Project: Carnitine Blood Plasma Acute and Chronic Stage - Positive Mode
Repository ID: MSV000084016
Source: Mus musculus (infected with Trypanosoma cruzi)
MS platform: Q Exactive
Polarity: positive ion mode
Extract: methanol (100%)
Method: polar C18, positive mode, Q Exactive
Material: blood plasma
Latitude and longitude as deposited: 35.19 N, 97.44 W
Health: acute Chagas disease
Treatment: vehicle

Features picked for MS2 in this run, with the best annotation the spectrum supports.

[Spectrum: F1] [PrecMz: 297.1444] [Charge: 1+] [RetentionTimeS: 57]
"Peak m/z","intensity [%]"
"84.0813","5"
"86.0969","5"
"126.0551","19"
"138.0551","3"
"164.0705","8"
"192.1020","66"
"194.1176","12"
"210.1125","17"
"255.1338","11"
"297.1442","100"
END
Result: Ion C14H21N2O5+, likely [M+H]+ of C14H20N2O5; structure open.
Assigned peaks: 297.1442 = precursor; 255.1338 = C12H19N2O4+; 210.1125 = C11H16NO3+; 194.1176 = C11H16NO2+; 192.1020 = C11H14NO2+; 164.0705 = C9H10NO2+; 138.0551 = C7H8NO2+; 126.0551 = C6H8NO2+; 86.0969 = C5H12N+; 84.0813 = C5H10N+
Ranked candidates for C14H20N2O5 [M+H]+: CC(=O)NC(CCCCn1cc(O)c(=O)cc1C)C(=O)O (in silico) 7%; CC(=O)NC(CCCCn1ccc(=O)c(O)c1C)C(=O)O (in silico) 5%; CC(=O)NC(CCCCNCC(=O)c1ccco1)C(=O)O (in silico) 4%; other 84%

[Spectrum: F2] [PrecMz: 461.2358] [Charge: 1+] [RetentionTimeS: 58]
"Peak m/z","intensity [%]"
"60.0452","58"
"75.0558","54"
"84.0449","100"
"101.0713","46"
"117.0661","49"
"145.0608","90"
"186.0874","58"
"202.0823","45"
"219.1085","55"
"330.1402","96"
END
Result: Ion C18H33N6O8+, likely [M+H]+ of C18H32N6O8; structure open.
Assigned peaks: 219.1085 = C7H15N4O4+; 202.0823 = C7H12N3O4+; 186.0874 = C7H12N3O3+; 145.0608 = C5H9N2O3+; 117.0661 = C4H9N2O2+; 101.0713 = C4H9N2O+; 84.0449 = C4H6NO+; 75.0558 = C2H7N2O+; 60.0452 = C2H6NO+
Ranked candidates for C18H32N6O8 [M+H]+: CC(C)CC(NC(=O)C(CCC(N)=O)NC(=O)CNC(=O)CNC(=O)C(N)CO)C(=O)O (in silico) 13%; other 87%

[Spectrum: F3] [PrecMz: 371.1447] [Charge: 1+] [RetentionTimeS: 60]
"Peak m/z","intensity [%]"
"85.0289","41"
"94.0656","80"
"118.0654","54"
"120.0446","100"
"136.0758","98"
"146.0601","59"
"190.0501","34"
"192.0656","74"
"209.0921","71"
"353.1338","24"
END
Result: Ion C16H23N2O8+, likely [M+H]+ of C16H22N2O8; structure open.
Assigned peaks: 353.1338 = C16H21N2O7+; 209.0921 = C10H13N2O3+; 192.0656 = C10H10NO3+; 190.0501 = C10H8NO3+; 146.0601 = C9H8NO+; 136.0758 = C8H10NO+; 120.0446 = C7H6NO+; 118.0654 = C8H8N+; 94.0656 = C6H8N+; 85.0289 = C4H5O2+
Ranked candidates for C16H22N2O8 [M+H]+: NC(CC(=O)c1ccccc1NC1OC(CO)C(O)C(O)C1O)C(=O)O 19%; Nc1ccccc1C(=O)CC(NC1OC(CO)C(O)C(O)C1O)C(=O)O (in silico) 9%; Nc1ccccc1C(=O)CC(NCC(=O)C(O)C(O)C(O)CO)C(=O)O (in silico) 3%; other 69%

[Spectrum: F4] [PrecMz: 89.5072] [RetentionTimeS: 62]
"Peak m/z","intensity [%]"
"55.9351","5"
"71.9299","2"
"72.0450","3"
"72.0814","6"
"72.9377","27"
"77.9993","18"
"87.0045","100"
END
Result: No confident match or formula.

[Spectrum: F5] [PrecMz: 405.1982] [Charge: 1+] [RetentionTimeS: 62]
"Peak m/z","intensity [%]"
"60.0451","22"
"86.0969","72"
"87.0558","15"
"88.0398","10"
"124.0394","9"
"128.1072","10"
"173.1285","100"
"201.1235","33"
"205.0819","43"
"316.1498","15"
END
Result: Ion C16H29N4O8+, likely [M+H]+ of C16H28N4O8; structure open.
Assigned peaks: 316.1498 = C13H22N3O6+; 205.0819 = C7H13N2O5+; 201.1235 = C9H17N2O3+; 173.1285 = C8H17N2O2+; 128.1072 = C7H14NO+; 124.0394 = C6H6NO2+; 88.0398 = C3H6NO2+; 87.0558 = C3H7N2O+; 86.0969 = C5H12N+; 60.0451 = C2H6NO+
Ranked candidates for C16H28N4O8 [M+H]+: CC(C)CC(NC(=O)C(N)CO)C(=O)NC(CC(=O)O)C(=O)NC(C)C(=O)O (in silico) 17%; other 83%

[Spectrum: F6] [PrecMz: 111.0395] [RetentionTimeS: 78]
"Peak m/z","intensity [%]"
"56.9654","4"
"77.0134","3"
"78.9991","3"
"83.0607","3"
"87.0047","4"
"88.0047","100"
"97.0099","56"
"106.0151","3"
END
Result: Not annotated.

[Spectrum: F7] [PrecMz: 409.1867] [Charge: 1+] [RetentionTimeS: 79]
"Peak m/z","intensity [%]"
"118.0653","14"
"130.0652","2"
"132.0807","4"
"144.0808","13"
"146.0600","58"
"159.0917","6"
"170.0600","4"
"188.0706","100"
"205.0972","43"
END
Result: The ion is C22H25N4O4+.
Assigned peaks: 205.0972 = C11H13N2O2+; 188.0706 = C11H10NO2+; 159.0917 = C10H11N2+; 146.0600 = C9H8NO+; 144.0808 = C10H10N+; 118.0653 = C8H8N+
Ranked candidates for C11H12N2O2 [2M+H]+: Tryptophan, NC(Cc1c[nH]c2ccccc12)C(=O)O 30%; other 70%

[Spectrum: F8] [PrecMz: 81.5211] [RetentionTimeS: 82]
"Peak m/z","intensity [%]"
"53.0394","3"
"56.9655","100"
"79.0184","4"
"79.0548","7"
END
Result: Not annotated.

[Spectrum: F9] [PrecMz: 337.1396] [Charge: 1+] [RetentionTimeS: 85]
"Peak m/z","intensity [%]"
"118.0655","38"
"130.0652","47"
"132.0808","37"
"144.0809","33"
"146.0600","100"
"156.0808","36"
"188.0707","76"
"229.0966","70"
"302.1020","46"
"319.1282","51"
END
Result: Ion C16H21N2O6+, likely [M+H]+ of C16H20N2O6; structure open.
Assigned peaks: 302.1020 = C16H16NO5+; 188.0707 = C11H10NO2+; 156.0808 = C11H10N+; 146.0600 = C9H8NO+; 144.0809 = C10H10N+; 132.0808 = C9H10N+; 130.0652 = C9H8N+; 118.0655 = C8H8N+
Ranked candidates for C16H20N2O6 [M+H]+: NC(Cc1cn(C2OCC(O)C(O)C2O)c2ccccc12)C(=O)O 8%; NC(Cc1c(C2OCC(O)C(O)C2O)[nH]c2ccccc12)C(=O)O 8%; NC(Cc1cn(C2OC(CO)C(O)C2O)c2ccccc12)C(=O)O (in silico) 5%; O=C(O)C1Cc2c([nH]c3ccccc23)C(C(O)C(O)C(O)CO)N1 5%; other 74%

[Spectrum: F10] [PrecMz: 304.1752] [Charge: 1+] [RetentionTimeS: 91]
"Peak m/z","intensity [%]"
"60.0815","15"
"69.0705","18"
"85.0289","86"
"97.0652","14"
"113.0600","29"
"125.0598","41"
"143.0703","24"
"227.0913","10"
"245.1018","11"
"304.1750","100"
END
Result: Level 3: CAR 7:1;O2 | C14H25NO6 | [M+H]+.
Assigned peaks: 304.1750 = precursor; 245.1018 = C11H17O6+; 227.0913 = C11H15O5+; 143.0703 = C7H11O3+; 125.0598 = C7H9O2+; 113.0600 = C6H9O2+; 97.0652 = C6H9O+; 85.0289 = C4H5O2+; 69.0705 = C5H9+; 60.0815 = C3H10N+

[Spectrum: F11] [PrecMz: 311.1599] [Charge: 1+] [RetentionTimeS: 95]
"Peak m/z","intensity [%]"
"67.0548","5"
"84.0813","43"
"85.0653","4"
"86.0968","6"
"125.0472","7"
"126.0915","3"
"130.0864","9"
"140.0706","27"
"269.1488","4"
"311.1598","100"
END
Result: Ion C15H23N2O5+, likely [M+H]+ of C15H22N2O5; structure open. Likely class: Carboxylic acids and derivatives.
Assigned peaks: 311.1598 = precursor; 140.0706 = C7H10NO2+; 130.0864 = C6H12NO2+; 126.0915 = C7H12NO+; 125.0472 = C6H7NO2+•; 86.0968 = C5H12N+; 85.0653 = C5H9O+; 84.0813 = C5H10N+; 67.0548 = C5H7+
Ranked candidates for C15H22N2O5 [M+H]+: COc1cn(CCCCC(NC(C)=O)C(=O)O)c(C)cc1=O (in silico) 7%; CCc1c(O)c(=O)ccn1CCCCC(NC(C)=O)C(=O)O (in silico) 3%; other 90%

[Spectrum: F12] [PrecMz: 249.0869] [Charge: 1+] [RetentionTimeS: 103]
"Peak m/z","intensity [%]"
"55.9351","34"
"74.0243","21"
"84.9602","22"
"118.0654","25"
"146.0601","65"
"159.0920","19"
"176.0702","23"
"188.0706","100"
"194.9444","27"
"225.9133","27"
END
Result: Ion C12H13N2O4+, likely [M+H]+ of C12H12N2O4; structure open.
Assigned peaks: 188.0706 = C11H10NO2+; 176.0702 = C10H10NO2+; 159.0920 = C10H11N2+; 146.0601 = C9H8NO+; 118.0654 = C8H8N+; 74.0243 = C2H4NO2+
Ranked candidates for C12H12N2O4 [M+H]+: 2-(carboxyamino)-3-(1H-indol-3-yl)propanoic acid, O=C(O)NC(Cc1c[nH]c2ccccc12)C(=O)O 11%; 3-(2-amino-2-carboxyethyl)indole-1-carboxylic acid, NC(Cc1cn(C(=O)O)c2ccccc12)C(=O)O 3%; other 86%

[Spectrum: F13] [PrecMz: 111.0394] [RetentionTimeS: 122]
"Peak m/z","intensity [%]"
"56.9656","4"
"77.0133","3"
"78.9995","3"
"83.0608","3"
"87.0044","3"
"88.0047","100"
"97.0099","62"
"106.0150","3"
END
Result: Not annotated.

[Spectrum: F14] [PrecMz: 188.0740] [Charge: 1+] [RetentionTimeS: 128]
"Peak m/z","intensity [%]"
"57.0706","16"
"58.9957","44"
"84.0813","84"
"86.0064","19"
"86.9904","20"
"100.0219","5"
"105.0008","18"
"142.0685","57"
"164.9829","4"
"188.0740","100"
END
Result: Ion C8H14NO2S+, likely [M+H]+ of C8H13NO2S; structure open.
Assigned peaks: 188.0740 = precursor; 142.0685 = C7H12NS+; 105.0008 = C3H5O2S+; 100.0219 = C4H6NS+; 86.9904 = C3H3OS+; 86.0064 = C3H4NS+; 84.0813 = C5H10N+; 58.9957 = C2H3S+; 57.0706 = C4H9+
Ranked candidates for C8H13NO2S [M+H]+: 2-butan-2-yl-4,5-dihydro-1,3-thiazole-4-carboxylic acid, CCC(C)C1=NC(C(=O)O)CS1 34%; CCCCC1=NC(C(=O)O)CS1 (in silico) 11%; other 55%

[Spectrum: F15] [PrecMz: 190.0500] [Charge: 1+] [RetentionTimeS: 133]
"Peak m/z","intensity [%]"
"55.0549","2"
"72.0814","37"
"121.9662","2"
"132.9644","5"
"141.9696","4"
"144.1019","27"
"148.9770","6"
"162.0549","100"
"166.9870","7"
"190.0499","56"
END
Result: Ion C10H8NO3+, likely [M+H]+ of C10H7NO3; structure open.
Assigned peaks: 190.0499 = precursor; 162.0549 = C9H8NO2+
Ranked candidates for C10H7NO3 [M+H]+: Kynurenic acid, O=C(O)c1cc(=O)c2ccccc2[nH]1 30%; 8-hydroxy-2-quinolinecarboxylic acid, O=C(O)c1ccc2cccc(O)c2n1 5%; other 65%

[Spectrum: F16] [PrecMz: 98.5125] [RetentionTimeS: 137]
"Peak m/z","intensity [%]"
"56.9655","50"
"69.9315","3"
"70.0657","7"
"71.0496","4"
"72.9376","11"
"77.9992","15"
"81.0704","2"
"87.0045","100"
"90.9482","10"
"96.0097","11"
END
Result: No annotation.

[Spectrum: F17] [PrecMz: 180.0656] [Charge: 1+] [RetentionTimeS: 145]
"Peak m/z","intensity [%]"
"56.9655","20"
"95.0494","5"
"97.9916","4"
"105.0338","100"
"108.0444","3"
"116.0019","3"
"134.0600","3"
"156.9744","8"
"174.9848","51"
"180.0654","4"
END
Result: The ion is C9H10NO3+.
Assigned peaks: 180.0654 = precursor; 105.0338 = C7H5O+; 95.0494 = C6H7O+

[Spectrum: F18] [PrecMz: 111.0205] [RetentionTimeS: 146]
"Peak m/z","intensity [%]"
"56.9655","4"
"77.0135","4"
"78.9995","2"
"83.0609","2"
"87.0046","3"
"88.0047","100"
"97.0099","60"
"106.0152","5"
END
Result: Not annotated.

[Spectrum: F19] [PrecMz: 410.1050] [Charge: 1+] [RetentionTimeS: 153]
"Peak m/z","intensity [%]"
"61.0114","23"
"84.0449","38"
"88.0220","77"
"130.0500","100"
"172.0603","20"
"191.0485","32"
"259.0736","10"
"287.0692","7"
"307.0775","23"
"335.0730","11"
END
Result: Ion C14H24N3O7S2+, likely [M+H]+ of C14H23N3O7S2; structure open. Likely class: Carboxylic acids and derivatives.
Assigned peaks: 335.0730 = C12H19N2O5S2+; 287.0692 = C11H15N2O5S+; 191.0485 = C6H11N2O3S+; 172.0603 = C7H10NO4+; 130.0500 = C5H8NO3+; 88.0220 = C3H6NS+; 84.0449 = C4H6NO+; 61.0114 = C2H5S+
Ranked candidates for C14H23N3O7S2 [M+H]+: CSCSCC(NC(=O)CCC(NC(C)=O)C(=O)O)C(=O)NCC(=O)O (in silico) 21%; CSCSCC(NC(=O)C(CCC(=O)O)NC(C)=O)C(=O)NCC(=O)O 8%; other 71%

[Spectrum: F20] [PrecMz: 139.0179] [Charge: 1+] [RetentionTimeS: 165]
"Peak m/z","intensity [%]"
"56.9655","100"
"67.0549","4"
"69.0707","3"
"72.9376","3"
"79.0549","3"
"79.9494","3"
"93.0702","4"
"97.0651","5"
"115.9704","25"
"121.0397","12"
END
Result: No confident match or formula.

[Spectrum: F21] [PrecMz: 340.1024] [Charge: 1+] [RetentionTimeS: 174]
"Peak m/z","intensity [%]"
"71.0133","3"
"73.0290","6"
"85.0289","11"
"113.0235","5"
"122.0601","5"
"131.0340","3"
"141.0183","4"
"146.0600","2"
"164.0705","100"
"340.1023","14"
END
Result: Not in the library, but it fragments like Acetaminophen glucuronide (CC(=O)Nc1ccc(OC2OC(C(=O)O)C(O)C(O)C2O)cc1) offset by +12.0000 = +C. (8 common, 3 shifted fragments) That gives C15H17NO8 ([M+H]+). Treat the relationship as a lead only.
Assigned peaks: 340.1023 = precursor; 164.0705 = C9H10NO2+; 146.0600 = C9H8NO+; 141.0183 = C6H5O4+; 122.0601 = C7H8NO+; 113.0235 = C5H5O3+; 85.0289 = C4H5O2+; 73.0290 = C3H5O2+; 71.0133 = C3H3O2+

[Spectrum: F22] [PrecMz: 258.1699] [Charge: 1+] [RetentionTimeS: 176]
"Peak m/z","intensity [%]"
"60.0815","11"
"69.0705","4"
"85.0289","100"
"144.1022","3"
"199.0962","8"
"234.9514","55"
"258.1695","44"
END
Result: CAR 6:1, C13H23NO4, [M+H]+; acylcarnitine by its class-specific fragments. Double-bond position and branching are not determined.
Assigned peaks: 258.1695 = precursor; 199.0962 = C10H15O4+; 85.0289 = C4H5O2+; 60.0815 = C3H10N+

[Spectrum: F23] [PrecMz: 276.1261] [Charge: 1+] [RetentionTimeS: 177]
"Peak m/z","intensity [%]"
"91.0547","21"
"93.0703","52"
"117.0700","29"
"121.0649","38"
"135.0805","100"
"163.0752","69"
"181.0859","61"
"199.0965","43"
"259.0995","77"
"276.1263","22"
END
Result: The ion is C12H22NO4S+.
Assigned peaks: 276.1263 = precursor; 259.0995 = C12H19O4S+; 199.0965 = C10H15O4+; 181.0859 = C10H13O3+; 163.0752 = C10H11O2+; 135.0805 = C9H11O+; 121.0649 = C8H9O+; 117.0700 = C9H9+; 93.0703 = C7H9+; 91.0547 = C7H7+

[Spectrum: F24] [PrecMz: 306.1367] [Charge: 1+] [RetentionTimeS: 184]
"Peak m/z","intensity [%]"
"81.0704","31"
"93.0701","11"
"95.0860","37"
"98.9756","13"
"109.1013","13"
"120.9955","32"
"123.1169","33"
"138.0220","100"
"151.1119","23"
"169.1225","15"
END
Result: The ion is C13H24NO5S+.
Assigned peaks: 169.1225 = C10H17O2+; 151.1119 = C10H15O+; 138.0220 = C3H8NO3S+; 123.1169 = C9H15+; 120.9955 = C3H5O3S+; 109.1013 = C8H13+; 98.9756 = H3O4S+; 95.0860 = C7H11+; 93.0701 = C7H9+; 81.0704 = C6H9+

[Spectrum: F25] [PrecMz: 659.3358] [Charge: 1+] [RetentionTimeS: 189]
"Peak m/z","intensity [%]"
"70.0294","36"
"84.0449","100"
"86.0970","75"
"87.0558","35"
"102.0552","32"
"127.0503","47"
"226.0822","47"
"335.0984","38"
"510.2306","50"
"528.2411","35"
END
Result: Ion C27H47N8O11+, likely [M+H]+ of C27H46N8O11; structure open.
Assigned peaks: 528.2411 = C21H34N7O9+; 510.2306 = C21H32N7O8+; 226.0822 = C9H12N3O4+; 127.0503 = C5H7N2O2+; 102.0552 = C4H8NO2+; 87.0558 = C3H7N2O+; 86.0970 = C5H12N+; 84.0449 = C4H6NO+; 70.0294 = C3H4NO+

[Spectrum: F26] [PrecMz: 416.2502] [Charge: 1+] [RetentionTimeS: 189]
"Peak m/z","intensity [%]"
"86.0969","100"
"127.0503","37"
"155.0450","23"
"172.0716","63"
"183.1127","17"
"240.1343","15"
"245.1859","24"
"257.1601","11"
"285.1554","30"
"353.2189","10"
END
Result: Ion C18H34N5O6+, likely [M+H]+ of C18H33N5O6; structure open.
Assigned peaks: 353.2189 = C17H29N4O4+; 285.1554 = C12H21N4O4+; 245.1859 = C12H25N2O3+; 240.1343 = C11H18N3O3+; 183.1127 = C9H15N2O2+; 172.0716 = C6H10N3O3+; 155.0450 = C6H7N2O3+; 127.0503 = C5H7N2O2+; 86.0969 = C5H12N+

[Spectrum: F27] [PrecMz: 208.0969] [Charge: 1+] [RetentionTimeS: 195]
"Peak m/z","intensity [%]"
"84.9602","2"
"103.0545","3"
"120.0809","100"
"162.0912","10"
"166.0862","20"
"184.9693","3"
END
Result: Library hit: N-acetylphenylalanine; C11H13NO3; [M+H]+; c1(CC(NC(C)=O)C(=O)O)ccccc1.
Assigned peaks: 166.0862 = C9H12NO2+; 162.0912 = C10H12NO+; 120.0809 = C8H10N+ phenylalanine immonium; 103.0545 = C8H7+

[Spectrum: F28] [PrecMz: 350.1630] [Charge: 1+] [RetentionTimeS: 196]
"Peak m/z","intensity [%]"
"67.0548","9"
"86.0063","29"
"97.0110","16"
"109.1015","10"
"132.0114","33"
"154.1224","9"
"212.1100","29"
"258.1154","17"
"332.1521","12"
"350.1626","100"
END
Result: Ion C15H28NO6S+, likely [M+H]+ of C15H27NO6S; structure open. Likely class: Carboxylic acids and derivatives.
Assigned peaks: 350.1626 = precursor; 332.1521 = C15H26NO5S+; 212.1100 = C11H18NOS+; 154.1224 = C9H16NO+; 132.0114 = C4H6NO2S+; 109.1015 = C8H13+; 97.0110 = C5H5S+; 86.0063 = C3H4NS+; 67.0548 = C5H7+
Ranked candidates for C15H27NO6S [M+H]+: O=C(CCCCCCCC1NC(C(=O)O)CS1)OCC(O)CO (in silico) 22%; other 78%

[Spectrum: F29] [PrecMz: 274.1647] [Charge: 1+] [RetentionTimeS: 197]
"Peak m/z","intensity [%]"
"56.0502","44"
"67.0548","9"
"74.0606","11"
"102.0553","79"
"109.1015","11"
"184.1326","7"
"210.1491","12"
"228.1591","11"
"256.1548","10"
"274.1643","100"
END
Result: Ion C13H24NO5+, likely [M+H]+ of C13H23NO5; structure open.
Assigned peaks: 274.1643 = precursor; 256.1548 = C13H22NO4+; 228.1591 = C12H22NO3+; 210.1491 = C12H20NO2+; 109.1015 = C8H13+; 102.0553 = C4H8NO2+; 74.0606 = C3H8NO+; 67.0548 = C5H7+; 56.0502 = C3H6N+

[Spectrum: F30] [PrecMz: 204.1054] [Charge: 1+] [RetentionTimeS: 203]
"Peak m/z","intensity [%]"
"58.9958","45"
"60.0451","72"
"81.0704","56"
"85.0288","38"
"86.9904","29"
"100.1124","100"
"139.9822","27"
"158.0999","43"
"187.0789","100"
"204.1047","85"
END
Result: Ion C9H18NO2S+, likely [M+H]+ of C9H17NO2S; structure open.
Assigned peaks: 204.1047 = precursor; 187.0789 = C9H15O2S+; 158.0999 = C8H16NS+; 100.1124 = C6H14N+; 86.9904 = C3H3OS+; 85.0288 = C4H5O2+; 81.0704 = C6H9+; 60.0451 = C2H6NO+; 58.9958 = C2H3S+
Ranked candidates for C9H17NO2S [M+H]+: 2-pentyl-1,3-thiazolidine-4-carboxylic acid, CCCCCC1NC(C(=O)O)CS1 50%; 2-pentan-2-yl-1,3-thiazolidine-4-carboxylic acid, CCCC(C)C1NC(C(=O)O)CS1 6%; other 44%

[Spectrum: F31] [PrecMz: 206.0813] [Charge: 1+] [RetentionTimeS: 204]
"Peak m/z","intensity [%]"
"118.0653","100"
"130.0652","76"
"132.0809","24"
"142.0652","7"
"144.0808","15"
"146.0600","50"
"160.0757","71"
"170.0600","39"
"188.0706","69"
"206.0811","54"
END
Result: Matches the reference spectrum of Indolelactic acid. Formula C11H11NO3, ion [M+H]+, structure O=C(O)C(O)Cc1c[nH]c2ccccc12.
Assigned peaks: 206.0811 = precursor; 188.0706 = C11H10NO2+; 170.0600 = C11H8NO+; 160.0757 = C10H10NO+; 146.0600 = C9H8NO+; 144.0808 = C10H10N+; 142.0652 = C10H8N+; 132.0809 = C9H10N+; 130.0652 = C9H8N+ indolylmethyl (quinolinium); 118.0653 = C8H8N+

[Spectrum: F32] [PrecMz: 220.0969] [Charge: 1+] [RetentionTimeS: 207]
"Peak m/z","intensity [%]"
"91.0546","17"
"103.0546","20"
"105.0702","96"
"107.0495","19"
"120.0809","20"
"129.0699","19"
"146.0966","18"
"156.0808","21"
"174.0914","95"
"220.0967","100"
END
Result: The ion is C12H14NO3+. Likely class: Carboxylic acids and derivatives.
Assigned peaks: 220.0967 = precursor; 174.0914 = C11H12NO+; 156.0808 = C11H10N+; 146.0966 = C10H12N+; 129.0699 = C10H9+; 120.0809 = C8H10N+; 107.0495 = C7H7O+; 105.0702 = C8H9+; 103.0546 = C8H7+; 91.0546 = C7H7+

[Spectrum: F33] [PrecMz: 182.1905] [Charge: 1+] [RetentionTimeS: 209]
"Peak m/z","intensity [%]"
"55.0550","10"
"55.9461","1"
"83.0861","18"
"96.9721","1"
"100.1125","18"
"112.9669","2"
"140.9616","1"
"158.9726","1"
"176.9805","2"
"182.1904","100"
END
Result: The ion is C12H24N+. Likely class: Organonitrogen compounds.
Assigned peaks: 182.1904 = precursor; 100.1125 = C6H14N+; 83.0861 = C6H11+; 55.0550 = C4H7+

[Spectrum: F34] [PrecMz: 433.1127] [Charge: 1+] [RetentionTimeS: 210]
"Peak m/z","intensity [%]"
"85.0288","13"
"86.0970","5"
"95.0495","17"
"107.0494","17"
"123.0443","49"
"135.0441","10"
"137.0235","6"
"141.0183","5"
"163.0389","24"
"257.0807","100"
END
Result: The ion is C21H21O10+. Likely class: Isoflavonoids.
Assigned peaks: 257.0807 = C15H13O4+; 163.0389 = C9H7O3+; 141.0183 = C6H5O4+; 137.0235 = C7H5O3+; 135.0441 = C8H7O2+; 123.0443 = C7H7O2+; 107.0494 = C7H7O+; 95.0495 = C6H7O+; 85.0288 = C4H5O2+

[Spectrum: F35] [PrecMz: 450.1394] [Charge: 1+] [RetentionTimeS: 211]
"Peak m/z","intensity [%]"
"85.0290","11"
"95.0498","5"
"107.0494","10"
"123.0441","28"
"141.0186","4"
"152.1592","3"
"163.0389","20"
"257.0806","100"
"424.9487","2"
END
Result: Ion C21H24NO10+, likely [M+NH4]+ of C21H20O10; structure open.
Assigned peaks: 257.0806 = C15H13O4+; 163.0389 = C9H7O3+; 123.0441 = C7H7O2+; 107.0494 = C7H7O+; 95.0498 = C6H7O+; 85.0290 = C4H5O2+
Ranked candidates for C21H20O10 [M+NH4]+: O=C1c2ccc(O)cc2OCC1c1ccc(OC2OC(C(=O)O)C(O)C(O)C2O)cc1 (in silico) 18%; Dihydrodaidzein 7-O-glucuronide, O=C1c2ccc(OC3OC(C(=O)O)C(O)C(O)C3O)cc2OCC1c1ccc(O)cc1 11%; other 71%

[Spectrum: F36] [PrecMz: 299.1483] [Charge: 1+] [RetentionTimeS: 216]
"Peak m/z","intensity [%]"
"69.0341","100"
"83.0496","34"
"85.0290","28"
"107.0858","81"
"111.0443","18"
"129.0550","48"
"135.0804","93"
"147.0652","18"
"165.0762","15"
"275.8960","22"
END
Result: Ion C15H23O6+, likely [M+H]+ of C15H22O6; structure open.
Assigned peaks: 165.0762 = C6H13O5+; 147.0652 = C6H11O4+; 135.0804 = C9H11O+; 129.0550 = C6H9O3+; 111.0443 = C6H7O2+; 107.0858 = C8H11+; 85.0290 = C4H5O2+; 83.0496 = C5H7O+; 69.0341 = C4H5O+
Ranked candidates for C15H22O6 [M+H]+: Cc1ccc(C2OCC(O)C(C(O)C(O)CO)O2)cc1C 14%; Cc1ccc(C2OC(CO)C(O)C(C(O)CO)O2)cc1C 11%; Cc1ccc(C2OCC(O)C(C(O)C(O)CO)O2)c(C)c1 5%; other 70%

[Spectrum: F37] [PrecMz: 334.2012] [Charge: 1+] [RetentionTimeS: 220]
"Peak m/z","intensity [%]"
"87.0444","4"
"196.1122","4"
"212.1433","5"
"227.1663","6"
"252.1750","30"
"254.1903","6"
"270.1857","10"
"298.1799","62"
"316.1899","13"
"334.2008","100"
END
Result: Ion C19H28NO4+, likely [M+H]+ of C19H27NO4; structure open.
Assigned peaks: 334.2008 = precursor; 298.1799 = C19H24NO2+; 270.1857 = C18H24NO+; 254.1903 = C18H24N+; 252.1750 = C18H22N+; 212.1433 = C15H18N+; 87.0444 = C4H7O2+

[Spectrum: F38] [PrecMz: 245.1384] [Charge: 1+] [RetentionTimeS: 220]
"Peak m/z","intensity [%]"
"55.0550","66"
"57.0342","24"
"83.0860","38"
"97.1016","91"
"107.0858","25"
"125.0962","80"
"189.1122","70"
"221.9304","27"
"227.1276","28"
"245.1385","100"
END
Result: The ion is C12H21O5+.
Assigned peaks: 245.1385 = precursor; 227.1276 = C12H19O4+; 189.1122 = C9H17O4+; 125.0962 = C8H13O+; 107.0858 = C8H11+; 97.1016 = C7H13+; 83.0860 = C6H11+; 57.0342 = C3H5O+; 55.0550 = C4H7+
